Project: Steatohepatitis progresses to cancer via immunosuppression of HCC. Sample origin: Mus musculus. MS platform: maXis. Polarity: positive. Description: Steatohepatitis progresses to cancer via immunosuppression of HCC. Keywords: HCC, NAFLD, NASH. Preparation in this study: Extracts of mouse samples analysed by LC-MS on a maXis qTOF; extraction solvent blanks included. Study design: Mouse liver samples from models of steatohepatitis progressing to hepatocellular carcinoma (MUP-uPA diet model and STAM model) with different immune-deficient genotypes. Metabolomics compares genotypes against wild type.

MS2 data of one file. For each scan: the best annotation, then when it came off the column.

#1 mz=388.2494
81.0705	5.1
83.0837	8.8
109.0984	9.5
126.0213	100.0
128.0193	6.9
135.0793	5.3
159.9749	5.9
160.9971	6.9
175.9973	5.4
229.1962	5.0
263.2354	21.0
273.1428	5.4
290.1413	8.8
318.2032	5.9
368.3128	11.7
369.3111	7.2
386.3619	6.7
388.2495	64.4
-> Main product ions: 290.1413 C13H24NO4S+, 263.2354 C18H31O+, 126.0213 C2H8NO3S+, 83.0837 C6H11+. C20H38NO4S+; most likely C20H37NO4S as [M+H]+. No structure assigned. Confidence 0.98. tR 461 s.

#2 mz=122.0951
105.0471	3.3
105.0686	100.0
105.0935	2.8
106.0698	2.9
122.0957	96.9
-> Ion formula C8H12N+; adduct and structure open. Class: Benzene and substituted derivatives. Confidence 1.00. tR 93 s.

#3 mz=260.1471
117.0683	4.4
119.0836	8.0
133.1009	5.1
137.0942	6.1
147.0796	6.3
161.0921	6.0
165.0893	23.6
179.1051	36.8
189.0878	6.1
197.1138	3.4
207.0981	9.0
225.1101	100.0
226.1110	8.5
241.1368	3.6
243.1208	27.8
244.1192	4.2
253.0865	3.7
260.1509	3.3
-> Peaks explained: 243.1208 C12H19O5+, 225.1101 C12H17O4+, 179.1051 C11H15O2+, 165.0893 C10H13O2+. C12H22NO5+; most likely C12H18O5 as [M+NH4]+. No structure assigned. Confidence 0.95. tR 160 s.

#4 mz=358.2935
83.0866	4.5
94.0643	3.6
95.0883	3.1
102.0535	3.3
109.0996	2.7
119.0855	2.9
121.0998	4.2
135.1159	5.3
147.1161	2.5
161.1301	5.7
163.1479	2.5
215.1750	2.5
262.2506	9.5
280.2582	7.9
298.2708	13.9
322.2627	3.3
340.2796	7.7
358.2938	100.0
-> Ion formula C20H40NO4+; adduct and structure open. Confidence 0.97. tR 402 s.

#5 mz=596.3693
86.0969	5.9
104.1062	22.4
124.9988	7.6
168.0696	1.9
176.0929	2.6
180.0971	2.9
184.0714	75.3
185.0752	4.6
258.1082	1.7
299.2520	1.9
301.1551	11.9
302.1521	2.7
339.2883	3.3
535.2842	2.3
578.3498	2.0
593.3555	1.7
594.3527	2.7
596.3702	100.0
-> [M+H]+ of LPC 24:6, C32H54NO7P. Confidence 0.95. tR 472 s.

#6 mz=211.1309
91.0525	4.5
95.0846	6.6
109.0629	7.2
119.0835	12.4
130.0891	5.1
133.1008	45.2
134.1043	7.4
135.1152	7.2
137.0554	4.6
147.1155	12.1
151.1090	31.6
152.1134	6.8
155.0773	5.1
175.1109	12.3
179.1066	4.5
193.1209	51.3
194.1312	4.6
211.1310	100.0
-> Peaks explained: 193.1209 C12H17O2+, 133.1008 C10H13+, 119.0835 C9H11+. Ion formula C12H19O3+; adduct and structure open. Confidence 0.99. tR 160 s.

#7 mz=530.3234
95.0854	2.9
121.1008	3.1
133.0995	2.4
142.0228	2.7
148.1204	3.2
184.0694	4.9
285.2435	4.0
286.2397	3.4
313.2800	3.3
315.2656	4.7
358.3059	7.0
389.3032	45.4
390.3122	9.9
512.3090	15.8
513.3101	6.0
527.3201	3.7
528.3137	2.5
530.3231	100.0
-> Ion formula C27H49NO7P+; adduct and structure open. Class: Glycerophospholipids. Confidence 0.99. tR 474 s.

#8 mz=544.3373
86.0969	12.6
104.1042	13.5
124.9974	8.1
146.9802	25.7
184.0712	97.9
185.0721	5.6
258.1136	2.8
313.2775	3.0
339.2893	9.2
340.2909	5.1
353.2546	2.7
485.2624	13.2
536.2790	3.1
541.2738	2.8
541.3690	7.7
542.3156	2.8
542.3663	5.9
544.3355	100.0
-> Assigned ions: 485.2624 C23H43NaO7P+, 146.9802 C2H5NaO4P+. Ion formula C26H52NNaO7P+; adduct and structure open. Class: Glycerophospholipids. Confidence 0.95. tR 462 s.

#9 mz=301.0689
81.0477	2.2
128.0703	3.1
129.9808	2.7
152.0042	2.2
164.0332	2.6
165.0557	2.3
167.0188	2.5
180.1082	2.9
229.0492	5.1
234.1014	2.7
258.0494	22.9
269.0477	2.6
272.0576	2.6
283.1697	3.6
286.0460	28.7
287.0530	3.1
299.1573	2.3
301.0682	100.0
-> Ion formula C16H13O6+; adduct and structure open. Class: Flavonoids. Confidence 1.00. tR 275 s.

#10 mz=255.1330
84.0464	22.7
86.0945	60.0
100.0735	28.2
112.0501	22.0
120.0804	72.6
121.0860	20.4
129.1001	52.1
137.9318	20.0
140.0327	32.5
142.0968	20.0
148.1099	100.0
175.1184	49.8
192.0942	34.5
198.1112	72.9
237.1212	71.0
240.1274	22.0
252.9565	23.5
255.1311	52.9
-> Best ion formula, uncertain: C12H19N2O4+. Confidence 0.78. tR 110 s.

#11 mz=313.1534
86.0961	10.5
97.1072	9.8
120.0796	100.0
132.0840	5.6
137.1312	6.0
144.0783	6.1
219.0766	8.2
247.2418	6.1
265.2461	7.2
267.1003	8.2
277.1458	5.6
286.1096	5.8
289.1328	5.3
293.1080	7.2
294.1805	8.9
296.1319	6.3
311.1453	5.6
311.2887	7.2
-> C18H21N2O3+; most likely C18H20N2O3 as [M+H]+. No structure assigned. Confidence 0.93. tR 168 s.
Possible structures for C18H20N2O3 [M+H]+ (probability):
Phe-Phe, NC(Cc1ccccc1)C(=O)NC(Cc1ccccc1)C(=O)O, p=0.22
other, p=0.78

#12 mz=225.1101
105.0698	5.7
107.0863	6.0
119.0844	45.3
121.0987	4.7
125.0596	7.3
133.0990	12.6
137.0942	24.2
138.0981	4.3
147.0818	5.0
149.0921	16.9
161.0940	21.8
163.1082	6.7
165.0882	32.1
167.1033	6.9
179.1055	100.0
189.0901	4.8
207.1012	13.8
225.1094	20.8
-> Ion formula C12H17O4+; adduct and structure open. Confidence 1.00. tR 161 s.

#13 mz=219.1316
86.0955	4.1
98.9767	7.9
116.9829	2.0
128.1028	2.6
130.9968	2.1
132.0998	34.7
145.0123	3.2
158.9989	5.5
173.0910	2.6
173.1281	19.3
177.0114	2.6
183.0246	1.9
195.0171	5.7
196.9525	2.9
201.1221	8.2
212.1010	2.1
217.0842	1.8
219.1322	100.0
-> C9H19N2O4+; most likely C9H18N2O4 as [M+H]+. No structure assigned. Class: Carboxylic acids and derivatives. Confidence 0.94. tR 77 s.
Possible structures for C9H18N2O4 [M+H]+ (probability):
Serylleucine, CC(C)CC(NC(=O)C(N)CO)C(=O)O, p=0.32
Ser-Ile, CCC(C)C(NC(=O)C(N)CO)C(=O)O, p=0.09
other, p=0.59

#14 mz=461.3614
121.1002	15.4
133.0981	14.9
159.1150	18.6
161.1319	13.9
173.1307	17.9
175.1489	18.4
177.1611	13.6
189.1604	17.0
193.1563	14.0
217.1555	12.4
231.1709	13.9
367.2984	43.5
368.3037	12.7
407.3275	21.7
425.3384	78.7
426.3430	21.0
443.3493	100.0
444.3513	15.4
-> C29H49O4+; most likely C29H48O4 as [M+H]+. No structure assigned. Confidence 0.83. tR 403 s.

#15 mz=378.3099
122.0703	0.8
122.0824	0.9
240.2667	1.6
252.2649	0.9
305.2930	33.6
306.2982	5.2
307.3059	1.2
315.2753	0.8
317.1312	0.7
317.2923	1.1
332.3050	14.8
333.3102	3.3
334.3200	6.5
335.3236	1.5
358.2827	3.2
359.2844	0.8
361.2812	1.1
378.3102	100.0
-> C22H40N3O2+; most likely C22H39N3O2 as [M+H]+. No structure assigned. Class: Carboxylic acids and derivatives. Confidence 0.95. tR 369 s.
Possible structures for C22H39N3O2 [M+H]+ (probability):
CCCCCCCCCCCCCCCC1NC(C(=O)O)Cc2[nH]cnc21 (in silico), p=0.19
other, p=0.81

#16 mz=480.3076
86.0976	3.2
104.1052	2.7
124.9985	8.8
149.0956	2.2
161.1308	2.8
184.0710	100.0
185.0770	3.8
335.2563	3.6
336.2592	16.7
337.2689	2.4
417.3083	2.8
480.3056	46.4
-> lysophosphatidylcholine; LPC 15:1; C23H46NO7P; [M+H]+. Double-bond position and branching are not determined. tR 397 s.

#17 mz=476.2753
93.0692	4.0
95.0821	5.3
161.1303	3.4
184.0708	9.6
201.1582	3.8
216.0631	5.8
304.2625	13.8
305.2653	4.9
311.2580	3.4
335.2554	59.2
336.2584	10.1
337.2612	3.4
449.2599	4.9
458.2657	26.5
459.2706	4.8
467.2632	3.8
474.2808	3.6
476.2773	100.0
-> Ion formula C23H43NO7P+; adduct and structure open. Class: Glycerophospholipids. Confidence 1.00. tR 408 s.

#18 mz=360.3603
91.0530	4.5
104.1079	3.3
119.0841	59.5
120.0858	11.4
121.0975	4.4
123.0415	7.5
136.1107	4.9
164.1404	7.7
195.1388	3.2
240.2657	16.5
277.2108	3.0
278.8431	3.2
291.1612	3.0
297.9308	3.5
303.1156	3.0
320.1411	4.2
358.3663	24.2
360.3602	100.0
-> Ion formula C25H46N+; adduct and structure open. Confidence 0.95. tR 505 s.

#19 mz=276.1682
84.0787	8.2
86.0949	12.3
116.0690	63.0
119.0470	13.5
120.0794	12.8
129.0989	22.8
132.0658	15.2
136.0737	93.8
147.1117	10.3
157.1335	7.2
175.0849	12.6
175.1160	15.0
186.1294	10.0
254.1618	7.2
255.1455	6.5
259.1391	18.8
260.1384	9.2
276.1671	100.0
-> Ion formula C15H22N3O2+; adduct and structure open. Confidence 0.99. tR 109 s.
Possible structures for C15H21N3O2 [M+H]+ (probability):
3-(4-aminobutyl)-6-benzylpiperazine-2,5-dione, NCCCCC1NC(=O)C(Cc2ccccc2)NC1=O, p=0.21
CC(C)C1(C)N=C(C(N)Cc2ccc(O)cc2)NC1=O, p=0.06
other, p=0.73
